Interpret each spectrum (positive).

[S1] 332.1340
* 57.0344	3%
* 69.0342	4% (C4H5O+)
* 70.0659	11% (C4H8N+)
* 71.0694	3%
* 72.0813	3%
* 73.0290	3%
* 81.0340	5% (C5H5O+)
* 85.0292	17% (C4H5O2+)
* 86.0972	9% (C5H12N+)
* 87.0446	3%
* 97.0292	10% (C5H5O2+)
* 99.0448	3%
* 109.0285	3%
* 116.0715	11% (C5H10NO2+)
* 122.0608	3%
* 127.0397	11% (C6H7O3+)
* 134.0605	22% (C8H8NO+ (loss of C6H14O7))
* 144.1023	4% (C7H14NO2+ (loss of C7H8O6))
* 145.0495	7% (C6H9O4+ (loss of C8H13NO4))
* 152.0711	58% (C8H10NO2+ (loss of C6H12O6))
* 153.0551	4%
* 169.1341	4%
* 170.0458	3%
* 170.0818	100% (C8H12NO3+ (loss of C6H10O5))
* 182.0818	76% (C9H12NO3+ (loss of C5H10O5))
* 188.0924	3%
* 189.0873	5%
* 197.1292	8%
* 200.0923	54% (C9H14NO4+ (loss of C5H8O4))
* 214.0382	3%
* 225.1245	5%
* 267.1346	9%
* 286.1376	5%
* 296.1261	3%
* 314.1297	7%
* 332.1383	19% (precursor)
Annotation: Ion formula C14H22NO8+; adduct and structure open. RT = 4.3 min

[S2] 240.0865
* 70.0659	5% (C4H8N+ (loss of C7H6O5))
* 84.0451	13% (C4H6NO+ (loss of C7H8O4))
* 86.0971	2%
* 96.0452	5% (C5H6NO+ (loss of C6H8O4))
* 97.0292	2%
* 111.0448	2%
* 119.0496	6% (C8H7O+ (loss of C3H7NO4))
* 123.0445	15% (C7H7O2+ (loss of C4H7NO3))
* 125.0476	4%
* 129.0663	4%
* 130.0503	3%
* 135.0683	2%
* 138.0555	3%
* 147.0445	10% (C9H7O2+ (loss of C2H7NO3))
* 148.0761	23% (C9H10NO+ (loss of C2H4O4))
* 162.0553	4% (C9H8NO2+ (loss of C2H6O3))
* 165.0551	32% (C9H9O3+ (loss of C2H5NO2))
* 176.0691	2%
* 181.0977	2%
* 194.0817	100% (C10H12NO3+ (loss of CH2O2))
* 194.1153	15%
* 195.0854	4%
* 204.0655	7% (C11H10NO3+ (loss of 2 H2O))
* 222.0750	10%
* 240.0874	47% (precursor)
Annotation: Likely formula C11H13NO5 ([M+H]+, ion C11H14NO5+). RT = 4.5 min.
Chance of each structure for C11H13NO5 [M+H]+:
  2-(carboxymethylamino)-3-(4-hydroxyphenyl)propanoic acid, O=C(O)CNC(Cc1ccc(O)cc1)C(=O)O (21%)
  something else (79%)

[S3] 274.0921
* 70.0660	10% (C4H8N+)
* 72.0814	4%
* 81.0342	4% (C5H5O+ (loss of C6H11NO6))
* 84.0453	10% (C4H6NO+ (loss of C7H10O6))
* 84.0816	3%
* 85.0290	3%
* 86.0972	6% (C5H12N+ (loss of C6H4O7))
* 97.0291	57% (C5H5O2+ (loss of C6H11NO5))
* 109.0292	7% (C6H5O2+ (loss of C5H11NO5))
* 112.0764	3%
* 114.0557	5% (C5H8NO2+ (loss of C6H8O5))
* 116.0713	5% (C5H10NO2+ (loss of C6H6O5))
* 127.0396	7% (C6H7O3+ (loss of C5H9NO4))
* 130.0504	100% (C5H8NO3+ (loss of C6H8O4))
* 130.0868	4%
* 142.0504	17% (C6H8NO3+ (loss of C5H8O4))
* 150.0921	3%
* 154.0504	5% (C7H8NO3+ (loss of C4H8O4))
* 154.0871	3%
* 164.0708	7% (C9H10NO2+ (loss of C2H6O5))
* 173.0926	2%
* 178.0864	5% (C10H12NO2+ (loss of CH4O5))
* 180.0664	3%
* 182.0827	3%
* 184.1164	3%
* 192.0662	15% (C10H10NO3+ (loss of CH6O4))
* 196.0974	7% (C10H14NO3+ (loss of CH2O4))
* 210.0768	9% (C10H12NO4+ (loss of CH2O2 + H2O))
* 214.1077	9%
* 226.0718	16% (C10H12NO5+ (loss of CH4O2))
* 228.0871	5% (C10H14NO5+ (loss of CH2O2))
* 228.1254	3%
* 238.0719	47% (C11H12NO5+ (loss of 2 H2O))
* 256.0825	15% (C11H14NO6+ (loss of H2O))
* 256.1225	6%
* 274.0941	4% (precursor)
Annotation: Ion formula C11H16NO7+; adduct and structure open. Class: Carboxylic acids and derivatives. RT = 4.3 min.
Chance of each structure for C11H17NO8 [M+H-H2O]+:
  N-Fructosyl pyroglutamate, O=C(O)C1CCC(=O)N1CC1(O)OC(CO)C(O)C1O (12%)
  O=C(O)C1CCC(=O)N1CC1(O)OCC(O)C(O)C1O (7%)
  O=C(CN1C(=O)CCC1C(=O)O)C(O)C(O)C(O)CO (4%)
  something else (77%)

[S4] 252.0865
* 70.0659	4%
* 72.0816	4%
* 81.0341	2%
* 84.0451	2%
* 86.0972	7%
* 95.0499	13% (C6H7O+ (loss of C6H7NO4))
* 112.0400	7% (C5H6NO2+ (loss of C7H8O3))
* 122.0242	9% (C6H4NO2+ (loss of C6H10O3))
* 136.0623	9%
* 140.0347	100% (C6H6NO3+ (loss of C6H8O2))
* 156.0772	2%
* 160.0759	2%
* 162.0779	11%
* 175.0874	2%
* 188.0718	22% (C11H10NO2+ (loss of CH2O2 + H2O))
* 192.0510	6%
* 204.0656	5% (C11H10NO3+ (loss of CH4O2))
* 206.0835	32%
* 216.0664	47% (C12H10NO3+ (loss of 2 H2O))
* 217.0983	3%
* 234.0813	10%
* 234.1172	2%
* 235.1080	3%
Annotation: Ion formula C12H14NO5+; adduct and structure open. RT = 4.5 min

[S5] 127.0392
* 53.0395	5% (C4H5+ (loss of C2H2O3))
* 55.0187	5% (C3H3O+ (loss of C3H4O2))
* 57.0344	1%
* 69.0344	1%
* 71.0500	7% (C4H7O+ (loss of C2O2))
* 81.0343	14% (C5H5O+ (loss of CH2O2))
* 82.0659	3%
* 99.0448	7% (C5H7O2+ (loss of CO))
* 100.0760	1%
* 109.0290	37% (C6H5O2+ (loss of H2O))
* 110.0326	1%
* 110.0610	1%
* 127.0396	100% (precursor)
Annotation: Ion formula C6H7O3+; adduct and structure open. May be an in-source fragment. RT = 4.3 min

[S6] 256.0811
* 70.0660	11% (C4H8N+ (loss of C7H6O6))
* 81.0343	7% (C5H5O+ (loss of C6H9NO5))
* 84.0452	9% (C4H6NO+ (loss of C7H8O5))
* 84.0815	7% (C5H10N+ (loss of C6H4O6))
* 85.0291	4%
* 87.0449	24% (C4H7O2+ (loss of C7H7NO4))
* 97.0291	100% (C5H5O2+ (loss of C6H9NO4))
* 99.0450	8% (C5H7O2+ (loss of C6H7NO4))
* 109.0291	5% (C6H5O2+ (loss of C5H9NO4))
* 112.0512	54%
* 114.0553	8%
* 117.0553	10% (C5H9O3+ (loss of C6H5NO3))
* 126.0556	7% (C6H8NO2+ (loss of C5H6O4))
* 127.0396	11% (C6H7O3+ (loss of C5H7NO3))
* 130.0503	15% (C5H8NO3+ (loss of C6H6O3))
* 142.0506	18% (C6H8NO3+ (loss of C5H6O3))
* 164.0716	5% (C9H10NO2+ (loss of C2H4O4))
* 166.0871	4%
* 168.0660	4% (C8H10NO3+ (loss of C3H4O3))
* 178.1062	8%
* 180.0665	4% (C9H10NO3+ (loss of C2H4O3))
* 182.0973	25%
* 192.0639	10%
* 194.0819	7% (C10H12NO3+ (loss of CH2O3))
* 194.1187	5%
* 196.0613	5% (C9H10NO4+ (loss of C2H4O2))
* 196.0975	4%
* 196.1172	5%
* 210.0744	5%
* 210.0917	14%
* 226.0719	6% (C10H12NO5+ (loss of CH2O))
* 228.1035	21%
* 233.0252	5%
* 238.0737	18%
* 238.1090	13%
* 239.1399	13%
Annotation: Ion formula C11H14NO6+; adduct and structure open. RT = 4.3 min

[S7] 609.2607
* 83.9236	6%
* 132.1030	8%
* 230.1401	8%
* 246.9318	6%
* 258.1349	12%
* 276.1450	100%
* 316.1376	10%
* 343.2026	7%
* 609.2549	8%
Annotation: No annotation. RT = 4.4 min

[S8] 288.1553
* 70.0661	38% (C4H8N+)
* 81.0343	14% (C5H5O+)
* 84.0451	12% (C4H6NO+)
* 86.0971	10% (C5H12N+)
* 97.0293	26% (C5H5O2+ (loss of C7H17N3O3))
* 108.0454	10% (C6H6NO+ (loss of C6H16N2O4))
* 109.0290	17% (C6H5O2+ (loss of C6H17N3O3))
* 116.0712	84% (C5H10NO2+ (loss of C7H12N2O3))
* 126.0556	31% (C6H8NO2+ (loss of C6H14N2O3))
* 127.0396	10% (C6H7O3+ (loss of C6H15N3O2))
* 144.0662	70% (C6H10NO3+ (loss of C6H12N2O2))
* 145.0977	44% (C6H13N2O2+ (loss of C6H9NO3))
* 168.0663	12% (C8H10NO3+ (loss of C4H12N2O2))
* 173.0928	15% (C7H13N2O3+ (loss of C5H9NO2))
* 175.0877	16% (C10H11N2O+ (loss of C2H11NO4))
* 175.1200	29%
* 192.0853	14%
* 193.0980	19% (C10H13N2O2+ (loss of C2H9NO3))
* 204.0990	27% (C7H14N3O4+ (loss of C5H8O))
* 205.0985	10% (C11H13N2O2+ (loss of CH9NO3))
* 210.0953	17%
* 211.1084	16% (C10H15N2O3+ (loss of C2H7NO2))
* 217.0977	40% (C12H13N2O2+ (loss of H9NO3))
* 227.1033	18% (C10H15N2O4+ (loss of C2H7NO))
* 228.1061	12%
* 234.0771	14%
* 235.1085	42% (C12H15N2O3+ (loss of 2 H2O + NH3))
* 242.1057	20%
* 252.0853	66%
* 253.1189	41% (C12H17N2O4+ (loss of H2O + NH3))
* 270.0986	42%
* 271.0521	23%
* 271.0945	12%
* 271.1295	100% (C12H19N2O5+ (loss of NH3))
* 271.1768	15%
* 288.1533	21%
Annotation: Ion formula probably C12H22N3O5+. RT = 4.4 min

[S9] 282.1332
* 70.0659	7% (C4H8N+)
* 81.0343	2%
* 121.0653	96% (C8H9O+ (loss of C6H11NO4))
* 122.0688	2%
* 144.0658	6% (C6H10NO3+ (loss of C8H10O2))
* 150.0918	11% (C9H12NO+ (loss of C5H8O4))
* 162.0769	14% (C6H12NO4+ (loss of C8H8O))
* 162.0919	3%
* 169.0359	3%
* 236.0933	4% (C12H14NO4+ (loss of C2H6O))
* 264.1237	12% (C14H18NO4+ (loss of H2O))
* 282.1343	100% (precursor)
Annotation: Ion formula C14H20NO5+; adduct and structure open. RT = 4.4 min

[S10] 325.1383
* 69.0342	8% (C4H5O+)
* 70.0658	8% (C4H8N+)
* 81.0341	7% (C5H5O+)
* 85.0291	16% (C4H5O2+)
* 97.0291	17% (C5H5O2+)
* 99.0446	6% (C5H7O2+)
* 107.0495	8% (C7H7O+)
* 110.0719	7%
* 116.0705	5% (C5H10NO2+)
* 123.0444	6% (C7H7O2+)
* 127.0394	17% (C6H7O3+ (loss of C9H14N2O3))
* 136.0763	32% (C8H10NO+ (loss of C7H11NO5))
* 143.0578	8%
* 144.0664	14% (C6H10NO3+ (loss of C9H11NO3))
* 145.0498	7% (C6H9O4+ (loss of C9H12N2O2))
* 147.0441	7% (C9H7O2+ (loss of C6H14N2O4))
* 148.0762	16% (C9H10NO+ (loss of C6H11NO5))
* 156.0777	12%
* 160.0759	6% (C10H10NO+ (loss of C5H11NO5))
* 161.0698	13%
* 162.0769	5% (C6H12NO4+ (loss of C9H9NO2))
* 165.0551	39% (C9H9O3+ (loss of C6H12N2O3))
* 177.0547	5% (C10H9O3+ (loss of C5H12N2O3))
* 182.0816	24% (C9H12NO3+ (loss of C6H9NO3))
* 194.0819	11% (C10H12NO3+ (loss of C5H9NO3))
* 208.0615	7% (C10H10NO4+ (loss of C5H11NO2))
* 214.0874	8% (C13H12NO2+ (loss of C2H9NO4))
* 222.1323	5%
* 260.0926	12% (C14H14NO4+ (loss of CH7NO2))
* 262.1081	10% (C14H16NO4+ (loss of CH5NO2))
* 279.0992	5% (C13H15N2O5+ (loss of C2H6O))
* 280.1190	100% (C14H18NO5+ (loss of CH3NO))
* 307.0927	7%
* 307.1328	10%
* 308.1141	95% (C15H18NO6+ (loss of NH3))
* 325.1418	67% (precursor)
Annotation: Ion formula C15H21N2O6+; adduct and structure open. Class: Carboxylic acids and derivatives. RT = 4.5 min

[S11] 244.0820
* 69.0341	6% (C4H5O+ (loss of C6H9NO5))
* 70.0660	30% (C4H8N+ (loss of C6H6O6))
* 72.0817	12% (C4H10N+ (loss of C6H4O6))
* 81.0341	11% (C5H5O+ (loss of C5H9NO5))
* 84.0452	30% (C4H6NO+ (loss of C6H8O5))
* 85.0291	7% (C4H5O2+ (loss of C6H9NO4))
* 86.0970	11%
* 87.0445	7% (C4H7O2+ (loss of C6H7NO4))
* 97.0291	62% (C5H5O2+ (loss of C5H9NO4))
* 113.0348	15%
* 114.0554	11% (C5H8NO2+ (loss of C5H6O4))
* 116.0713	17% (C5H10NO2+ (loss of C5H4O4))
* 120.0812	10% (C8H10N+ (loss of C2H4O6))
* 128.0709	13% (C6H10NO2+ (loss of C4H4O4))
* 130.0504	100% (C5H8NO3+ (loss of C5H6O3))
* 138.0920	6% (C8H12NO+ (loss of C2H2O5))
* 142.0504	29% (C6H8NO3+ (loss of C4H6O3))
* 156.0653	6% (C7H10NO3+ (loss of C3H4O3))
* 158.0930	99%
* 162.0557	8% (C9H8NO2+ (loss of CH6O4))
* 166.0864	6% (C9H12NO2+ (loss of CH2O4))
* 170.0819	19% (C8H12NO3+ (loss of C2H2O3))
* 180.0660	46% (C9H10NO3+ (loss of CH2O2 + H2O))
* 180.1022	6%
* 184.0976	7%
* 198.0758	21%
* 198.1117	28%
* 200.0549	17%
* 208.0610	13% (C10H10NO4+ (loss of 2 H2O))
* 216.0873	10% (C9H14NO5+ (loss of CO))
* 216.1235	6%
* 226.0713	54% (C10H12NO5+ (loss of H2O))
* 226.1167	20%
* 226.1450	10%
* 226.1803	6%
* 244.0820	66% (precursor)
Annotation: Likely formula C10H13NO6 ([M+H]+, ion C10H14NO6+). Class: Carboxylic acids and derivatives. RT = 4.4 min

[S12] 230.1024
* 55.0187	4% (C3H3O+ (loss of C7H13NO4))
* 57.0344	4% (C3H5O+ (loss of C7H11NO4))
* 69.0343	7% (C4H5O+ (loss of C6H11NO4))
* 69.0707	9% (C5H9+ (loss of C5H7NO5))
* 73.0293	5% (C3H5O2+ (loss of C7H11NO3))
* 85.0292	15% (C4H5O2+ (loss of C6H11NO3))
* 86.0609	27% (C4H8NO+ (loss of C6H8O4))
* 86.0972	89% (C5H12N+ (loss of C5H4O5))
* 88.1129	12%
* 97.0291	17% (C5H5O2+ (loss of C5H11NO3))
* 98.0608	28% (C5H8NO+ (loss of C5H8O4))
* 98.0971	100% (C6H12N+ (loss of C4H4O5))
* 99.0447	8% (C5H7O2+ (loss of C5H9NO3))
* 100.1128	11% (C6H14N+ (loss of C4H2O5))
* 109.0289	4% (C6H5O2+ (loss of C4H11NO3))
* 110.0971	9% (C7H12N+ (loss of C3H4O5))
* 113.0240	7% (C5H5O3+ (loss of C5H11NO2))
* 115.0396	5% (C5H7O3+ (loss of C5H9NO2))
* 126.0558	5% (C6H8NO2+ (loss of C4H8O3))
* 127.0395	13% (C6H7O3+ (loss of C4H9NO2))
* 128.1075	51% (C7H14NO+ (loss of C3H2O4))
* 140.1073	6% (C8H14NO+ (loss of C2H2O4))
* 152.1075	8% (C9H14NO+ (loss of CH2O4))
* 156.0660	4% (C7H10NO3+ (loss of C3H6O2))
* 170.1182	29%
* 174.0768	8% (C7H12NO4+ (loss of C3H4O))
* 182.0817	15% (C9H12NO3+ (loss of CH4O2))
* 194.0818	38% (C10H12NO3+ (loss of 2 H2O))
* 194.1152	7%
* 212.0935	19% (C10H14NO4+ (loss of H2O))
* 212.1287	48%
Annotation: Ion formula C10H16NO5+; adduct and structure open. RT = 4.4 min

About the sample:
Source given for the study: cereal vinegar sediment (food)
Acquired on: Q Exactive HF-X
Extract: 80% methanol
Material: cereal vinegar sediment
Method: positive mode, HSS T3, Q Exactive HF-X
Dataset: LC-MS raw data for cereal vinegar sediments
